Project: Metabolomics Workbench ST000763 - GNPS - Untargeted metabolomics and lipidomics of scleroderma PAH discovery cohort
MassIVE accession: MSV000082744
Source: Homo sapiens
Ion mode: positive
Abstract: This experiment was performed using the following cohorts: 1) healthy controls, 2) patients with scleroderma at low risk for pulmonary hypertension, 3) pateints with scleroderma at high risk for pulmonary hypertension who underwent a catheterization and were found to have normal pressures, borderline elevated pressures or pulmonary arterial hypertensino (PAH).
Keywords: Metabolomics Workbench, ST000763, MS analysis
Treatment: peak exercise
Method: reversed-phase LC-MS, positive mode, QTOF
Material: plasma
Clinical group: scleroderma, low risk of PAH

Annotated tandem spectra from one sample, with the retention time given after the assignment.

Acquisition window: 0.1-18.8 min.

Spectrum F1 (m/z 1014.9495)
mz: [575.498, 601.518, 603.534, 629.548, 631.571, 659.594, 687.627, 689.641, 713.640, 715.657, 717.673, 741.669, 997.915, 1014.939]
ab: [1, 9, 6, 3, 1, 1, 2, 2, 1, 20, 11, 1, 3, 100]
assignment: [null, "C39H69O4+", "C39H71O4+", "C41H73O4+", null, "C43H79O4+", "C45H83O4+", "C45H85O4+", "C47H85O4+", "C47H87O4+", "C47H89O4+", null, "C65H121O6+ (loss of NH3)", "C65H124NO6+ precursor"]
What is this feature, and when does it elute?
Tentative composition C65H124NO6+. RT 11.51 min.

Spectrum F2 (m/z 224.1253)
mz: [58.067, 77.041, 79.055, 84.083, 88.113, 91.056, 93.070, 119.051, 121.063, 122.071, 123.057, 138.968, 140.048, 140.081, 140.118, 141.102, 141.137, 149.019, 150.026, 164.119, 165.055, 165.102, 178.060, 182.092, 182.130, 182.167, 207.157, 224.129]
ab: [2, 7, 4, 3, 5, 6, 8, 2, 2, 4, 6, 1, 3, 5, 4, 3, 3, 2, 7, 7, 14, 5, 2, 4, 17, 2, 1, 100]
assignment: [null, null, "C6H7+ (loss of C6H11NO3)", null, "C5H14N+ (loss of C7H4O3)", null, "C7H9+ (loss of C5H9NO3)", "C8H7O+ (loss of C4H11NO2)", null, null, null, null, null, null, null, null, null, null, null, null, "C9H9O3+ (loss of C3H9N)", null, null, null, null, null, null, "C12H18NO3+ precursor"]
Which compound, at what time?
Composition C12H18NO3+; not identified further. Estimated probability 0.91. RT 17.93 min.

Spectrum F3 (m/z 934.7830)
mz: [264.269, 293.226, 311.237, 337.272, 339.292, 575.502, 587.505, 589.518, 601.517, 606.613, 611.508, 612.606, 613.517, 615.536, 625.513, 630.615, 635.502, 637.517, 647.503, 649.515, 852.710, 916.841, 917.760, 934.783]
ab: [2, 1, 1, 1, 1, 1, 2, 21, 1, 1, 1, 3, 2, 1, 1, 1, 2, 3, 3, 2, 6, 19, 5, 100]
assignment: ["C18H34N+", null, "C22H31O+", null, null, "C37H67O4+", "C38H67O4+", "C38H69O4+", "C39H69O4+", null, null, "C42H78NO+", "C40H69O4+", null, null, null, "C42H67O4+", "C42H69O4+", "C43H67O4+", "C43H69O4+", "C54H94NO6+ (loss of C6H10)", null, "C60H101O6+ (loss of NH3)", "C60H104NO6+ precursor"]
Annotation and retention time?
Composition C60H104NO6+; not identified further. Class: Glycerolipids. Estimated probability 0.99. RT 10.13 min.

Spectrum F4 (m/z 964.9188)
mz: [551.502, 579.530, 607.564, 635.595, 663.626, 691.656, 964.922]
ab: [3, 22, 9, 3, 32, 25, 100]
assignment: ["C35H67O4+", null, "C39H75O4+", "C41H79O4+", "C43H83O4+", "C45H87O4+", "C61H122NO6+ precursor"]
Annotation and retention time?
Tentative composition C61H122NO6+. RT 11.71 min.

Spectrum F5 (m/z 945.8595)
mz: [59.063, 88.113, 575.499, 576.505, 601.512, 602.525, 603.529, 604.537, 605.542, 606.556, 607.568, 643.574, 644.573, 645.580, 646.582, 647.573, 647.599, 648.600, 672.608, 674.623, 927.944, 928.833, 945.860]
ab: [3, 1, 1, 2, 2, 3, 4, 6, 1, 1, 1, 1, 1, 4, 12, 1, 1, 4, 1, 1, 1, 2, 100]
assignment: [null, "C5H14N+", "C32H67N2O6+", null, "C34H69N2O6+", null, "C34H71N2O6+", null, null, null, "C39H75O4+", null, null, null, "C41H76NO4+", "C40H75N2O4+", null, null, null, null, null, "C59H110NO6+ (loss of NH3)", "C59H113N2O6+ precursor"]
Identity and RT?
Composition C59H113N2O6+; not identified further. This ion alone may not settle the call. Estimated probability 0.95. RT 10.82 min.
